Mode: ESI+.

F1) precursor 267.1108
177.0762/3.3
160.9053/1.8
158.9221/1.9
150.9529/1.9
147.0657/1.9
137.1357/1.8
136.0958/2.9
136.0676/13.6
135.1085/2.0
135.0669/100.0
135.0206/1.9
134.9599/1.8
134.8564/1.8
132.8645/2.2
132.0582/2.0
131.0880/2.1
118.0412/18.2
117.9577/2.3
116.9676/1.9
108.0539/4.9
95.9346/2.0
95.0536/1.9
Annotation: Level 3: C11H14N4O4 | [M+H]+ | tubercidin or isomer | Nc1ncnc2c1ccn2C1OC(CO)C(O)C1O. (Nucleosides, nucleotides, and analogues / Pyrrolopyrimidine nucleosides and nucleotides). RT = 0.6 min.
Assigned peaks: 118.0412: C6H4N3+; 135.0669: C6H7N4+; 177.0762: C8H9N4O+

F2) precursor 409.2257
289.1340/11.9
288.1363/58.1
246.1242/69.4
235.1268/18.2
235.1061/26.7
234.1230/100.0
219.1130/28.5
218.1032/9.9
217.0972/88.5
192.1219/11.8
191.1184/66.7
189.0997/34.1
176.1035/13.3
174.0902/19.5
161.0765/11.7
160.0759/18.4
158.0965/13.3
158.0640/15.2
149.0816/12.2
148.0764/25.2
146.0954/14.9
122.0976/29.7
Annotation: The ion is C23H29N4O3+. Likely class: Lupin alkaloids. (p = 1.00). RT = 3.9 min.
Assigned peaks: 122.0976: C8H12N+; 146.0954: C10H12N+; 148.0764: C9H10NO+; 158.0965: C11H12N+; 160.0759: C10H10NO+; 176.1035: C6H14N3O3+; 189.0997: C6H13N4O3+; 191.1184: C11H15N2O+; 217.0972: C12H13N2O2+; 219.1130: C12H15N2O2+; 234.1230: C12H16N3O2+; 235.1061: C12H15N2O3+; 246.1242: C13H16N3O2+; 289.1340: C19H17N2O+

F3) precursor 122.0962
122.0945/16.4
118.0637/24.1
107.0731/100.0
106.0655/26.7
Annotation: Ion C8H12N+, likely [M+H]+ of C8H11N; structure open. (p = 0.98). RT = 7.6 min.
Possible structures for C8H11N [M+H]+ (probability): N,N-Dimethylaniline, CN(C)c1ccccc1 (0.30); 3,5-Xylidine, Cc1cc(C)cc(N)c1 (0.13); 3,4-Dimethylaniline, Cc1ccc(N)cc1C (0.07); 2,4,6-Trimethylpyridine, Cc1cc(C)nc(C)c1 (0.05); none of these (0.45)
Assigned peaks: 106.0655: C7H8N+

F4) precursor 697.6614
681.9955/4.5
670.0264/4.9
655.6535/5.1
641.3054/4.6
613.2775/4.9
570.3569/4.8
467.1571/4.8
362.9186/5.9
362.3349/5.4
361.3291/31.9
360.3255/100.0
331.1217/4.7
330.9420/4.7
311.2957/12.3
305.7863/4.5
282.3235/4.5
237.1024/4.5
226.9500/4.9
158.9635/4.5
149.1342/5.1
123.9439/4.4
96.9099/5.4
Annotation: The ion is C44H86N2NaO2+. Another ion of the same compound would help confirm this. (p = 0.95). RT = 8.3 min.
Assigned peaks: 149.1342: C11H17+; 311.2957: C20H39O2+

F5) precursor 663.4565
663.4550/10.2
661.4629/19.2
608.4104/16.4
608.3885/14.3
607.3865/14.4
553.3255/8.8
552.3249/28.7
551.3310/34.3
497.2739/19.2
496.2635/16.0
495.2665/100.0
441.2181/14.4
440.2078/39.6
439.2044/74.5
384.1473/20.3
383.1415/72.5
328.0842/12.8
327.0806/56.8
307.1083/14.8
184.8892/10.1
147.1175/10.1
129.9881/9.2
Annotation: Ion formula probably C42H64O4P+. (p = 0.83). RT = 8.6 min.
Assigned peaks: 147.1175: C11H15+; 307.1083: C16H20O4P+; 383.1415: C22H24O4P+; 439.2044: C26H32O4P+; 441.2181: C26H34O4P+; 495.2665: C30H40O4P+; 551.3310: C34H48O4P+; 607.3865: C38H56O4P+; 663.4550: C42H64O4P+ precursor

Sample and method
Instrument: maXis
Preparation in this study: Compounds diluted from 10 mM DMSO stock to 10 µM in methanol; Kinetex C18 column, 7 min water-acetonitrile gradient with 0.1% formic acid; maXis qTOF, positive ESI, data-dependent MS/MS.
Method: Bruker maXis qTOF, positive ESI, C18 reversed phase LC-MS/MS
Material: natural product library compound MLS000737867
Run type: standard
Study: NIH Natural Products Library
MassIVE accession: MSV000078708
